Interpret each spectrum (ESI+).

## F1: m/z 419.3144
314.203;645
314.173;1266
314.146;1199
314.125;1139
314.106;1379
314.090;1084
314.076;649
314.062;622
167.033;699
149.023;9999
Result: Best ion formula, uncertain: C26H43O4+. Class: Benzene and substituted derivatives. Estimated probability 0.90. tR 536 s.
Assigned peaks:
149.023 C8H5O3+
167.033 C8H7O4+
Chance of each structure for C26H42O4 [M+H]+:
Diisononyl phthalate, CC(C)CCCCCCOC(=O)c1ccccc1C(=O)OCCCCCCC(C)C (9%)
Octyl decyl phthalate, CCCCCCCCCCOC(=O)c1ccccc1C(=O)OCCCCCCCC (5%)
Dinonyl phthalate, CCCCCCCCCOC(=O)c1ccccc1C(=O)OCCCCCCCCC (4%)
bis(2-ethylheptyl) benzene-1,2-dicarboxylate, CCCCCC(CC)COC(=O)c1ccccc1C(=O)OCC(CC)CCCCC (3%)
something else (79%)

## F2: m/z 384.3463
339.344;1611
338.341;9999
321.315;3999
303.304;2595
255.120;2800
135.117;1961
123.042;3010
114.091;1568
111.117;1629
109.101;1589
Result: Ion C23H46NO3+, likely [M+H]+ of C23H45NO3; structure open. Estimated probability 0.96. tR 509 s.
Assigned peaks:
109.101 C8H13+
111.117 C8H15+
114.091 C6H12NO+
135.117 C10H15+
303.304 C22H39+ (CH7NO3 lost)
321.315 C22H41O+ (CH5NO2 lost)
338.341 C22H44NO+ (CH2O2 lost)

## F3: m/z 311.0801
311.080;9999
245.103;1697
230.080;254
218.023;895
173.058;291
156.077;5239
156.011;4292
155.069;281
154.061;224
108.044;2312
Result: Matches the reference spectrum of Sulfadimethoxine. Formula C12H14N4O4S, ion [M+H]+, structure COc1cc(NS(=O)(=O)c2ccc(N)cc2)nc(OC)n1. Ambiguous: Sulfadoxine (COc1ncnc(NS(=O)(=O)c2ccc(N)cc2)c1OC) fits too. (Benzenoids > Benzene and substituted derivatives). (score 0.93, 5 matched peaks). tR 232 s.
Assigned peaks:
108.044 C6H6NO+
156.011 C6H6NO2S+ (C6H9N3O2 lost)
156.077 C6H10N3O2+ (C6H5NO2S lost)
218.023 C6H8N3O4S+ (C6H7N lost)
245.103 C12H13N4O2+ (H2O2S lost)
311.080 precursor

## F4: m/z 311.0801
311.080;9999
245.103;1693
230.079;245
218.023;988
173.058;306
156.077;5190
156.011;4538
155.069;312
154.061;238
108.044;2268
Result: C12H14N4O4S, seen as [M+H]+. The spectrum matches Sulfadimethoxine, COc1cc(NS(=O)(=O)c2ccc(N)cc2)nc(OC)n1 (MSI level 2). Ambiguous: Sulfadoxine (COc1ncnc(NS(=O)(=O)c2ccc(N)cc2)c1OC) fits too. Class: Benzenoids > Benzene and substituted derivatives. tR 227 s.
Assigned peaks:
108.044 C6H6NO+
154.061 C6H8N3O2+ (C6H7NO2S lost)
156.011 C6H6NO2S+ (C6H9N3O2 lost)
156.077 C6H10N3O2+ (C6H5NO2S lost)
218.023 C6H8N3O4S+ (C6H7N lost)
245.103 C12H13N4O2+ (H2O2S lost)
311.080 precursor

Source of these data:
Source: Mus musculus
MS platform: Q Exactive
Extract: methanol-water (1:1), C18 fractions
Method: Q Exactive, C18 reverse phase, ESI positive, data-dependent MS/MS
Material: primary neuronal culture
Title: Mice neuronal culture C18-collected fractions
